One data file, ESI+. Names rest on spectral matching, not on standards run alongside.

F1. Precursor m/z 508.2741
60.042:5 60.045:8[C2H6NO+] 70.062:8 70.065:64[C4H8N+] 72.081:97[C4H10N+] 84.044:8[C4H6NO+] 84.081:12[C5H10N+] 86.097:100[C5H12N+] 91.924:5 91.928:8 101.071:7[C4H9N2O+] 104.053:7 110.072:10[C5H8N3+] 120.081:9[C8H10N+] 127.086:10[C6H11N2O+] 129.102:12[C6H13N2O+] 136.076:38[C8H10NO+] 140.070:6[C7H10NO2+] 178.829:6 183.112:9[C9H15N2O2+] 213.123:7[C10H17N2O3+] 228.136:11 267.821:6 314.124:6[C14H20NO7+] 409.207:14 508.273:38[precursor]
Call: Likely formula C22H39N5O7 ([M+Na]+, ion C22H39N5NaO7+). Likely class: Polypeptides. Another ion of the same compound would help confirm this. Estimated probability 0.93. RT 1.9 min.

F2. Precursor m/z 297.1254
56.050:43[C3H6N+] 61.011:11[C2H5S+] 69.071:2 70.066:7[C4H8N+] 72.081:4[C4H10N+] 74.060:6[C3H8NO+] 84.045:2[C4H6NO+] 84.081:5[C5H10N+] 84.960:1 86.097:14[C5H12N+] 91.054:1[C7H7+ benzyl/tropylium] 104.053:100[C4H10NS+] 105.057:2 110.071:4 120.081:14[C8H10N+ phenylalanine immonium] 124.040:3 129.103:2 130.087:2 136.076:2 147.113:2 166.086:14[C9H12NO2+] 173.195:1 200.227:1 232.097:1[C13H14NO3+ (CH7NS lost)] 232.927:7 249.124:4[C13H17N2O3+ (CH4S lost)] 250.939:5 297.127:5[precursor]
Call: C14H20N2O3S, seen as [M+H]+. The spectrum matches H-Met-Phe-OH, CSCCC(N)C(=O)NC(Cc1ccccc1)C(=O)O (MSI level 2). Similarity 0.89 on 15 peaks. RT 2.0 min.

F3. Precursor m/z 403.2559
56.050:2 70.066:15[C4H8N+] 72.081:16[C4H10N+] 74.060:10[C3H8NO+] 84.044:5[C4H6NO+] 84.081:5[C5H10N+] 86.097:100[C5H12N+] 87.100:6 101.071:4[C4H9N2O+] 103.039:2 104.053:2 116.071:5[C5H10NO2+] 120.081:8[C8H10N+] 129.102:4[C6H13N2O+] 132.102:10[C6H14NO2+] 136.076:10[C8H10NO+] 142.122:3 143.118:14[C7H15N2O+] 159.077:9[C6H11N2O3+] 171.113:12[C8H15N2O2+] 187.144:10[C9H19N2O2+] 189.123:5[C8H17N2O3+] 215.139:19[C10H19N2O3+] 233.150:8[C10H21N2O4+] 272.159:7[C12H22N3O4+] 290.171:5[C12H24N3O5+] 363.214:6 385.243:6[C18H33N4O5+ (H2O lost)]
Call: Likely formula C18H34N4O6 ([M+H]+, ion C18H35N4O6+). Likely class: Polypeptides. Estimated probability 0.97. RT 2.1 min.

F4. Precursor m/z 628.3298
70.065:100[C4H8N+] 71.069:4 72.081:16[C4H10N+] 79.945:3 84.045:5[C4H6NO+] 86.096:14[C5H12N+] 91.926:4 127.087:18[C6H11N2O+] 132.102:7[C6H14NO2+] 141.102:5[C7H13N2O+] 155.082:57[C7H11N2O2+] 159.076:6[C6H11N2O3+] 169.097:7[C8H13N2O2+] 186.124:20[C8H16N3O2+] 187.072:5 197.129:13[C10H17N2O2+] 243.134:19 256.128:5 284.124:52 302.135:5 359.848:4 397.208:4 415.219:100[C18H31N4O7+] 416.221:22
Call: Likely formula C27H45N7O10 ([M+H]+, ion C27H46N7O10+). Estimated probability 0.92. RT 2.1 min.

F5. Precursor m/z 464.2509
69.070:3 70.065:10[C4H8N+] 72.081:10[C4H10N+] 84.044:5[C4H6NO+] 84.081:5[C5H10N+] 86.097:93[C5H12N+] 87.100:5 101.071:2 110.071:5[C5H8N3+] 120.081:45[C8H10N+] 129.066:2 132.081:2 136.075:7[C8H10NO+] 157.134:23[C8H17N2O+] 173.129:2 177.102:19[C10H13N2O+] 185.128:10[C9H17N2O2+] 187.144:2 189.124:24[C8H17N2O3+] 205.097:100[C11H13N2O2+] 206.101:10 231.113:8[C13H15N2O2+] 242.149:4 276.134:59[C14H18N3O3+] 277.137:10 361.224:22[C19H29N4O3+] 362.225:5 389.218:9[C20H29N4O4+ (C2H5NO2 lost)]
Call: Likely formula C22H33N5O6 ([M+H]+, ion C22H34N5O6+). Likely class: Polypeptides. Estimated probability 0.95. RT 2.1 min.
Possible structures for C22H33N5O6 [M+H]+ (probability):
  CCC(C)C(NC(=O)C(C)NC(=O)CNC(=O)C(N)Cc1ccccc1)C(=O)NCC(=O)O (in silico): 16%
  none of these: 84%

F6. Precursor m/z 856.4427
55.006:3 70.066:44[C4H8N+] 71.904:2 72.081:15[C4H10N+] 84.045:4 86.097:5[C5H12N+] 127.086:10[C6H11N2O+] 155.081:51[C7H11N2O2+] 156.085:3 172.109:3 186.124:20[C8H16N3O2+] 187.071:5[C7H11N2O4+] 197.129:5[C10H17N2O2+] 213.160:4 214.118:4[C9H16N3O3+] 256.129:13 284.124:100 285.127:6 369.216:21 397.208:27 398.212:5 496.280:4 643.331:16 644.329:4 733.166:3 802.887:3
Call: Likely formula C37H61N9O14 ([M+H]+, ion C37H62N9O14+). Estimated probability 0.95. RT 2.2 min.

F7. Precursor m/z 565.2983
72.081:5[C4H10N+] 74.060:14[C3H8NO+] 86.097:100[C5H12N+] 101.071:11[C4H9N2O+] 120.081:20[C8H10N+] 129.066:5[C5H9N2O2+] 157.134:10[C8H17N2O+] 177.102:6[C10H13N2O+] 185.128:6[C9H17N2O2+] 189.123:20[C8H17N2O3+] 199.180:6[C11H23N2O+] 205.097:11[C11H13N2O2+] 221.129:83[C12H17N2O2+] 222.132:10 242.150:9[C11H20N3O3+] 249.123:36[C13H17N2O3+] 250.126:5 276.133:6[C14H18N3O3+] 288.134:6[C15H18N3O3+] 306.144:54[C15H20N3O4+] 307.148:11 349.187:11 359.173:7 377.182:27[C18H25N4O5+] 378.184:7 462.270:5[C23H36N5O5+] 472.256:6[C24H34N5O5+ (C2H7NO3 lost)] 490.266:5[C24H36N5O6+ (C2H5NO2 lost)]
Call: Likely formula C26H40N6O8 ([M+H]+, ion C26H41N6O8+). Likely class: Polypeptides. Estimated probability 0.94. RT 2.3 min.

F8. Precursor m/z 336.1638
60.045:8 70.065:30 72.081:20 84.081:17 85.028:7[C4H5O2+] 86.097:100 93.070:16[C7H9+] 99.044:9[C5H7O2+] 110.071:16 120.081:46 124.076:32 135.080:34[C9H11O+] 139.076:84[C8H11O2+] 153.091:21[C9H13O2+] 163.075:8[C10H11O2+] 166.087:17[C9H12NO2+] 167.070:85[C9H11O3+] 168.103:6[C9H14NO2+] 175.086:7 177.102:43 181.086:94[C10H13O3+] 185.081:94[C9H13O4+] 196.097:20 199.096:90[C10H15O4+] 200.101:6 214.107:28[C10H16NO4+] 301.128:24[C14H21O7+ (H2O + NH3 lost)] 301.180:7
Call: Composition C14H26NO8+; not identified further. Estimated probability 0.98. RT 2.4 min.

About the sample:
Sample origin: Mus musculus
Instrument: Q Exactive
Preparation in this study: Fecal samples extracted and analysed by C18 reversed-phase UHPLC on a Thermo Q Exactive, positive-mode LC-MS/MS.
Run details: latitude and longitude as deposited: 42.06 N, 87.67 W; time: before sleep disruption; method: C18 RP UHPLC, Q Exactive, positive mode; treatment: sleep disruption; medium: high-fat diet; strain: C57BL/6N; material: feces
Dataset: ONR MouseStudy
Tags: Sleep Disruption
